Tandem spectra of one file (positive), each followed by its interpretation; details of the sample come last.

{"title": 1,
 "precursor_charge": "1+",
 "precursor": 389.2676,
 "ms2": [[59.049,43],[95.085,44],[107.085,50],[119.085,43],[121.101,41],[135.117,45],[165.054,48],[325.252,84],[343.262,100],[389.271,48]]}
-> The ion is C24H37O4+. Confidence 0.99. Elutes at 300 s.

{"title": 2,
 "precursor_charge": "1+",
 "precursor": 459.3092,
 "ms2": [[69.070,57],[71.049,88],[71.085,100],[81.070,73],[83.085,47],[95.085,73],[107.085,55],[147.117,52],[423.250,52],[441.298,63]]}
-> The ion is C28H43O5+. Confidence 1.00. Elutes at 311 s.

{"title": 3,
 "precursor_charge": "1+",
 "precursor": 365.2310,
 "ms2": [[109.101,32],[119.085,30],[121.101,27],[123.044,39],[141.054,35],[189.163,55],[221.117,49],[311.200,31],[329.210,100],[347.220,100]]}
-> The ion is C21H33O5+. Confidence 1.00. Elutes at 289 s.

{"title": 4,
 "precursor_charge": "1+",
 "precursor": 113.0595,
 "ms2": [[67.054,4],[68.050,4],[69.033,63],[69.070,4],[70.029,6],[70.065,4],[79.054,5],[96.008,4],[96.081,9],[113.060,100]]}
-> The ion is C6H9O2+. Confidence 1.00. Elutes at 286 s.
Structure candidates for C6H10O3 [M+H-H2O]+, most likely first: (Hydroxyethyl)methacrylate, C=C(C)C(=O)OCCO: 0.39; something else: 0.61

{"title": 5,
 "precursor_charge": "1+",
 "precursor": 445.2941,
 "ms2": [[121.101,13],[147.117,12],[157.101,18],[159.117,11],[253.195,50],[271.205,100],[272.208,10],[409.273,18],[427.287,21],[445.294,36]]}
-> The ion is C27H41O5+. Likely class: Steroids and steroid derivatives. Confidence 1.00. Elutes at 302 s.

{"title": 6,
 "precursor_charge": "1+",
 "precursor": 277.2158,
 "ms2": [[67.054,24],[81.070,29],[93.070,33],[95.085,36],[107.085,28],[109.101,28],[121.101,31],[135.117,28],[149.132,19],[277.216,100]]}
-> The ion is C18H29O2+. Confidence 1.00. Elutes at 280 s.

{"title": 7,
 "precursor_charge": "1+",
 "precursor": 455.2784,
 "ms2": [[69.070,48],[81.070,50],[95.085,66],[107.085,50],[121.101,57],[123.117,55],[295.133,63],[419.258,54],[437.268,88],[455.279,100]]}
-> The ion is C28H39O5+. Confidence 0.96. Elutes at 291 s.

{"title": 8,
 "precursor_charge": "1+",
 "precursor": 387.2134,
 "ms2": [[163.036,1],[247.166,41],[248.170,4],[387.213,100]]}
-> Ion C21H32NaO5+, likely [M+Na]+ of C21H32O5; structure open. Confidence 0.98. Elutes at 274 s.
Structure candidates for C21H32O5 [M+Na]+, most likely first: Talarolutin B, CC1CC(=O)C2=C(O1)OC1(C)CCC3C(C)(C)C(O)CC(O)C3(C)C1C2: 0.22; Tricycloalternarene 6a, CC(CCC(O)C(C)(C)O)C1=CCC2(C)OC3=C(CC12)C(=O)CCC3O: 0.11; Tricycloalternarene E, CC(CO)CCCC(C)C1=CCC2(C)OC3=C(CC12O)C(=O)C(O)CC3: 0.11; Tricycloalternarene 6b, CC(CCC(O)C(C)(C)O)C1=CCC2(C)OC3=C(CC12)C(=O)C(O)CC3: 0.08; something else: 0.48

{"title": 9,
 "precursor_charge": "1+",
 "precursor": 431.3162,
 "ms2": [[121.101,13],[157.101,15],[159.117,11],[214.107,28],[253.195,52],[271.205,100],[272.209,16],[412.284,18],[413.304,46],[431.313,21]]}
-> Ion C27H43O4+, likely [M+H]+ of C27H42O4; structure open. Likely class: Steroids and steroid derivatives. Confidence 0.98. Elutes at 313 s.

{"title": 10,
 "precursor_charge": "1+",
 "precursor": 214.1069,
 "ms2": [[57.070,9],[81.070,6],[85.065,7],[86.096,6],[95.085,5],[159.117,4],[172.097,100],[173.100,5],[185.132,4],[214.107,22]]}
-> The ion is C10H16NO4+. Confidence 1.00. Elutes at 293 s.

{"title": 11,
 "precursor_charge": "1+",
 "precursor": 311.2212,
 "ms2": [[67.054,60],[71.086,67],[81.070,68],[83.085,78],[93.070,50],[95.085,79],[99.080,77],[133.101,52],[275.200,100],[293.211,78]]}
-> The ion is C18H31O4+. Likely class: Fatty Acyls. Confidence 1.00. Elutes at 286 s.

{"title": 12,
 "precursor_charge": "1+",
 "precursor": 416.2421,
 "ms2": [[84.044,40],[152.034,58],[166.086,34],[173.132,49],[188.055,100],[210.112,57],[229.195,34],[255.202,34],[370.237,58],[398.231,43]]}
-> Ion C24H34NO5+, likely [M+H]+ of C24H33NO5; structure open. Confidence 0.97. Elutes at 303 s.

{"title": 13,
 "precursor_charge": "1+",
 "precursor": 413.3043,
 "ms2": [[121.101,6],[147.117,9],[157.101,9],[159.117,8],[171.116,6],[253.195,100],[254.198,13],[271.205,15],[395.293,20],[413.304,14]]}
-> Level 3: related to the [M+H-H2O]+ ion of diosgenin, CC1CCC2(OC1)OC1CC3C4CC=C5CC(O)CCC5(C)C4CCC3(C)C1C2C, with +O (+15.9949 Da). Ion formula C27H41O3+. The scaffold is a hypothesis. Elutes at 302 s.

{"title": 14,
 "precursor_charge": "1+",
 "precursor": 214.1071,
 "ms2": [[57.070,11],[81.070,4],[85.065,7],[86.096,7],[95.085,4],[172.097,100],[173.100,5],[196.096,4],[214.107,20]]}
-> The ion is C10H16NO4+. Confidence 1.00. Elutes at 307 s.

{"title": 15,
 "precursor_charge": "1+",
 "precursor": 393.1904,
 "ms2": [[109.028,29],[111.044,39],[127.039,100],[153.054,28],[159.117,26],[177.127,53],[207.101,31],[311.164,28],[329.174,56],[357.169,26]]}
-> Ion C21H29O7+, likely [M+H]+ of C21H28O7; structure open. Confidence 0.80. Elutes at 287 s.

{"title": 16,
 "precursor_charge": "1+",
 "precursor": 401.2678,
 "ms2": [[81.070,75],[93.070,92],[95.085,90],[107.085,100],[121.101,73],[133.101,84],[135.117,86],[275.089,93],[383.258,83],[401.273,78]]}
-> The ion is C25H37O4+. Confidence 1.00. Elutes at 270 s.

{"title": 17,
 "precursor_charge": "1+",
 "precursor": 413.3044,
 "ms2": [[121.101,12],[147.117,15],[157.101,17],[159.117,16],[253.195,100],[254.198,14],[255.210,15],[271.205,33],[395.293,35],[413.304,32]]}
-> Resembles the [M+H-H2O]+ spectrum of diosgenin (CC1CCC2(OC1)OC1CC3C4CC=C5CC(O)CCC5(C)C4CCC3(C)C1C2C, m/z 397.3101); the precursor differs by +O. That gives C27H41O3+. Likely change: an extra oxygen (hydroxylated or oxidized form). Treat the relationship as a lead only. Elutes at 289 s.

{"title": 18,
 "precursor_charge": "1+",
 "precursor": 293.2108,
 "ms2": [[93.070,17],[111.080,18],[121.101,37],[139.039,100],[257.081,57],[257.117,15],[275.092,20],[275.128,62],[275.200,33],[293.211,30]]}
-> The ion is C18H29O3+. Confidence 0.98. Elutes at 290 s.

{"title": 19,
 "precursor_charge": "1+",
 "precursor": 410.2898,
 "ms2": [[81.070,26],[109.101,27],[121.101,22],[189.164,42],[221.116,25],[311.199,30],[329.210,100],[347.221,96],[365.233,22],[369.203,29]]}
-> Ion C23H40NO5+, likely [M+NH4]+ of C23H36O5; structure open. Likely class: Prenol lipids. Confidence 0.94. Elutes at 266 s.

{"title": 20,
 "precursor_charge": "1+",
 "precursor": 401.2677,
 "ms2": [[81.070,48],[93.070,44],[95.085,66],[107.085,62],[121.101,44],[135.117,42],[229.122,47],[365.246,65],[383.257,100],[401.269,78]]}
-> Level 3: related to the [M+H-H2O]+ ion of terpestacin, CC1=CCC2(C)C(=O)C(O)=C(C(C)CO)C2CC=C(C)C(O)CCC(C)=CCC1, with +O (+15.9949 Da). That gives C25H37O4+. Likely change: an extra oxygen (hydroxylated or oxidized form). Treat the relationship as a lead only. Elutes at 306 s.

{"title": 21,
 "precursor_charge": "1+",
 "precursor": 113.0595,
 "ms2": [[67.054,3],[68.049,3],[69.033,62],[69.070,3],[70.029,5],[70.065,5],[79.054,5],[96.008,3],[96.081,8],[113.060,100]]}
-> The ion is C6H9O2+. Confidence 1.00. Elutes at 298 s.
Structure candidates for C6H10O3 [M+H-H2O]+, most likely first: (Hydroxyethyl)methacrylate, C=C(C)C(=O)OCCO: 0.39; something else: 0.61

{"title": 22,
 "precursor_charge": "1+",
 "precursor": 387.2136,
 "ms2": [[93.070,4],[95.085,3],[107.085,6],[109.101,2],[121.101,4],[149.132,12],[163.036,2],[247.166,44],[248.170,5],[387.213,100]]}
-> Ion C21H32NaO5+, likely [M+Na]+ of C21H32O5; structure open. Confidence 0.93. Elutes at 286 s.
Structure candidates for C21H32O5 [M+Na]+, most likely first: Talarolutin B, CC1CC(=O)C2=C(O1)OC1(C)CCC3C(C)(C)C(O)CC(O)C3(C)C1C2: 0.19; Tricycloalternarene E, CC(CO)CCCC(C)C1=CCC2(C)OC3=C(CC12O)C(=O)C(O)CC3: 0.04; Tricycloalternarene 6b, CC(CCC(O)C(C)(C)O)C1=CCC2(C)OC3=C(CC12)C(=O)C(O)CC3: 0.03; Tricycloalternarene 6a, CC(CCC(O)C(C)(C)O)C1=CCC2(C)OC3=C(CC12)C(=O)CCC3O: 0.03; something else: 0.71

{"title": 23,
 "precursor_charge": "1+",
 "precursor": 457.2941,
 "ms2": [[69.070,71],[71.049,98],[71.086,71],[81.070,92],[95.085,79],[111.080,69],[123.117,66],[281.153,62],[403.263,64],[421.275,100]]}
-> The ion is C28H41O5+. Confidence 0.92. Elutes at 289 s.

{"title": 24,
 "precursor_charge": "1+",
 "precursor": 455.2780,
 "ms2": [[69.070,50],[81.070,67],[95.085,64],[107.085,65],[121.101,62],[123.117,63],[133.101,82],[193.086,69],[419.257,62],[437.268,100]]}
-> The ion is C28H39O5+. Confidence 0.96. Elutes at 302 s.

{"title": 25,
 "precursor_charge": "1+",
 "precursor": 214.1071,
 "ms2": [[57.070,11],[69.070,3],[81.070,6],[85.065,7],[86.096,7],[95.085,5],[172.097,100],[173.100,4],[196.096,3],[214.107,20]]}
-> The ion is C10H16NO4+. Confidence 1.00. Elutes at 282 s.

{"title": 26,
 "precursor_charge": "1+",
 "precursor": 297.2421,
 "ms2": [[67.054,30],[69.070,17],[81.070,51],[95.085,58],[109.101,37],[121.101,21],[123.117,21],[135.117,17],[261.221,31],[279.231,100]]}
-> The ion is C18H33O3+. Confidence 1.00. Elutes at 274 s.

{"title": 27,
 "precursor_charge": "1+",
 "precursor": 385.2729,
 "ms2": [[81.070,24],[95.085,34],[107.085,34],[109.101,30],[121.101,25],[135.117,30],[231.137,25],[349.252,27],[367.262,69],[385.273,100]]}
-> The ion is C25H37O3+. Confidence 1.00. Elutes at 292 s.

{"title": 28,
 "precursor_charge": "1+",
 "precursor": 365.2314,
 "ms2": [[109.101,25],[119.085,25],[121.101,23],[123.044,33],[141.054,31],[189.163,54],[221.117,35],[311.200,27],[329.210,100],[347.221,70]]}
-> The ion is C21H33O5+. Confidence 1.00. Elutes at 268 s.

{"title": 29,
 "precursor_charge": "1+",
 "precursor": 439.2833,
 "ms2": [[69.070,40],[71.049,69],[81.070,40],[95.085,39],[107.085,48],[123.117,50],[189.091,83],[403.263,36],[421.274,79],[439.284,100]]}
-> The ion is C28H39O4+. Confidence 0.99. Elutes at 311 s.

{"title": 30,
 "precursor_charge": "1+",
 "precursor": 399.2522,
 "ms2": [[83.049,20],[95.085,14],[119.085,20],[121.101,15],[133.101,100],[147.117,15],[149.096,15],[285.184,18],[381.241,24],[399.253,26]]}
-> The ion is C25H35O4+. Confidence 1.00. Elutes at 284 s.

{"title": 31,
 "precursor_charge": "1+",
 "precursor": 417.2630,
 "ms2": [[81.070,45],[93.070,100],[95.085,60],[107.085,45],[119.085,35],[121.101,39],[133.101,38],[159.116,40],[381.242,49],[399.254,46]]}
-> The ion is C25H37O5+. Confidence 1.00. Elutes at 268 s.

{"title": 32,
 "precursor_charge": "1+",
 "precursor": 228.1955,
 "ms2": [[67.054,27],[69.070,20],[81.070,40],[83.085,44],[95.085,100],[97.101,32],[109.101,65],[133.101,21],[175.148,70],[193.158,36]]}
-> The ion is C13H26NO2+. Likely class: Fatty Acyls. Confidence 1.00. Elutes at 291 s.

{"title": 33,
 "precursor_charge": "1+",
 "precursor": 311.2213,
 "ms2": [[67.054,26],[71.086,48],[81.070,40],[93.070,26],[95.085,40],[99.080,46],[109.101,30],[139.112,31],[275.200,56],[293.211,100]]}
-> The ion is C18H31O4+. Confidence 1.00. Elutes at 297 s.

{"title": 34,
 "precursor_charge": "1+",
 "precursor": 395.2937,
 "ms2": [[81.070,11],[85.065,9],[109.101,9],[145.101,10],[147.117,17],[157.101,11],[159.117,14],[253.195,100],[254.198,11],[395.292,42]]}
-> The ion is C27H39O2+. Likely class: Steroids and steroid derivatives. Confidence 1.00. Elutes at 306 s.

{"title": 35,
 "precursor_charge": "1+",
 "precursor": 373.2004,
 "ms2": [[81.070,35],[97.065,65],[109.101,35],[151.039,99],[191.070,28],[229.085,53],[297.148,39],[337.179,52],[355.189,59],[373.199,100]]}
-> The ion is C22H29O5+. Confidence 1.00. Elutes at 288 s.

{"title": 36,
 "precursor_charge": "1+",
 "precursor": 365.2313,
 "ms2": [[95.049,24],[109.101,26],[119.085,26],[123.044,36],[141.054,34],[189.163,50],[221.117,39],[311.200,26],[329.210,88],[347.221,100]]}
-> The ion is C21H33O5+. Confidence 1.00. Elutes at 279 s.

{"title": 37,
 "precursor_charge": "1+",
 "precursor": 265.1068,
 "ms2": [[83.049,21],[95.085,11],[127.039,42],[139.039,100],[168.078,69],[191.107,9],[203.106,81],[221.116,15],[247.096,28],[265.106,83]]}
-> The ion is C14H17O5+. Confidence 1.00. Elutes at 299 s.

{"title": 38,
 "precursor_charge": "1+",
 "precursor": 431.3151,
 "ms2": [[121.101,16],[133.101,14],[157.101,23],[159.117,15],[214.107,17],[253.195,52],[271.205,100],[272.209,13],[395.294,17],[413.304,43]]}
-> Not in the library, but it fragments like diosgenin (CC1CCC2(OC1)OC1CC3C4CC=C5CC(O)CCC5(C)C4CCC3(C)C1C2C) offset by +15.9949 = +O. So [M+H]+ of C27H42O4. The formula is firmer than the structure. Elutes at 289 s.

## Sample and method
Species: Alternaria
Instrument: Q Exactive
Run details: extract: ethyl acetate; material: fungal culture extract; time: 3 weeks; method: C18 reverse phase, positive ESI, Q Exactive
Data set: Chemical and Genetic Fungal Diversity
Keywords: LCMS, ALTERNARIA
Accession: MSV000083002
